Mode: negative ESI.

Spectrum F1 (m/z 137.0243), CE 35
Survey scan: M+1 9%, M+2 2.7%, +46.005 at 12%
• m/z:137.0243 y:13 ion:C7H5O3- precursor
• m/z:111.9160 y:4
• m/z:108.0213 y:5
• m/z:93.0343 y:100 ion:C6H5O-
• m/z:65.0394 y:4 ion:C5H5-
Assignment: Likely formula C7H6O3 ([M-H]-, ion C7H5O3-). Eluted at 9.0 min.
Possible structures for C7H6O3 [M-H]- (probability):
Salicylic acid, O=C(O)c1ccccc1O: 19%
3-hydroxybenzoic acid, O=C(O)c1cccc(O)c1: 11%
4-Hydroxybenzoic acid, O=C(O)c1ccc(O)cc1: 9%
7-oxabicyclo[2.2.1]hepta-2,5-diene-2-carboxylic acid, O=C(O)C1=CC2C=CC1O2: 3%
not listed: 58%

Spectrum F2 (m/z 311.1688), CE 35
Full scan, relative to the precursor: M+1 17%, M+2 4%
• m/z:311.1685 y:100 ion:C17H27O3S- precursor
• m/z:197.0278 y:2
• m/z:184.0198 y:8 ion:C8H8O3S-•
• m/z:183.0119 y:45 ion:C8H7O3S-
• m/z:174.9559 y:25
• m/z:146.9609 y:19
• m/z:118.9659 y:3
• m/z:61.9881 y:3
Assignment: Likely formula C17H28O3S ([M-H]-, ion C17H27O3S-). Class: Benzene and substituted derivatives. Eluted at 8.9 min.
Possible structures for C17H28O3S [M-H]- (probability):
4-undecan-3-ylbenzenesulfonic acid, CCCCCCCCC(CC)c1ccc(S(=O)(=O)O)cc1: 12%
4-undecan-6-ylbenzenesulfonic acid, CCCCCC(CCCCC)c1ccc(S(=O)(=O)O)cc1: 11%
4-undecan-2-ylbenzenesulfonic acid, CCCCCCCCCC(C)c1ccc(S(=O)(=O)O)cc1: 6%
C11-LAS, CCCCCCC(CCCC)c1ccc(S(=O)(=O)O)cc1: 5%
not listed: 66%

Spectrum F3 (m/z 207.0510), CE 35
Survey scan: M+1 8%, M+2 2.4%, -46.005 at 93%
• m/z:161.0453 y:72 ion:C6H9O5-
• m/z:143.0500 y:11
• m/z:135.0296 y:28 ion:C4H7O5-
• m/z:133.0507 y:4 ion:C5H9O4-
• m/z:117.8703 y:4
• m/z:101.0242 y:22 ion:C4H5O3-
• m/z:89.0242 y:9 ion:C3H5O3-
• m/z:85.0292 y:9 ion:C4H5O2-
• m/z:79.9571 y:9
• m/z:76.9546 y:4
• m/z:75.0086 y:21 ion:C2H3O3-
• m/z:73.0293 y:100 ion:C3H5O2-
• m/z:71.0136 y:8 ion:C3H3O2-
• m/z:67.0575 y:3
• m/z:59.0136 y:34 ion:C2H3O2-
Assignment: Ion formula C7H11O7-; adduct and structure open. Class: Organooxygen compounds. Eluted at 8.9 min.

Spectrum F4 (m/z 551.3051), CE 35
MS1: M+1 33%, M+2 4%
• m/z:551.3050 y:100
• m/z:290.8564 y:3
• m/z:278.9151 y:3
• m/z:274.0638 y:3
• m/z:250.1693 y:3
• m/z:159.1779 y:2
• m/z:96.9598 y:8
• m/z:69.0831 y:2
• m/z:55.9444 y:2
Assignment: No annotation. Eluted at 9.0 min.

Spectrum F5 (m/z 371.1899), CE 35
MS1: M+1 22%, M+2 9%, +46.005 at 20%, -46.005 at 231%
• m/z:371.1897 y:100 ion:C19H31O5S- precursor
• m/z:317.2413 y:2
• m/z:248.3140 y:2
• m/z:239.8665 y:2
• m/z:216.8160 y:2
• m/z:195.2196 y:2
• m/z:183.0114 y:3 ion:C8H7O3S-
• m/z:145.9305 y:4
• m/z:101.9406 y:3
• m/z:96.9598 y:15 ion:HO4S-
• m/z:75.0085 y:2 ion:C2H3O3-
• m/z:58.9154 y:2
Assignment: Ion formula C19H31O5S-; adduct and structure open. Class: Benzene and substituted derivatives. This ion alone may not settle the call. Eluted at 9.0 min.

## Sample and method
Organism or sample type: Homo sapiens
Instrument: Thermo Fusion Tribrid Orbitrap
Clinical group: ulcerative colitis
Treatment: before FMT-AID
Material: colon biopsy
This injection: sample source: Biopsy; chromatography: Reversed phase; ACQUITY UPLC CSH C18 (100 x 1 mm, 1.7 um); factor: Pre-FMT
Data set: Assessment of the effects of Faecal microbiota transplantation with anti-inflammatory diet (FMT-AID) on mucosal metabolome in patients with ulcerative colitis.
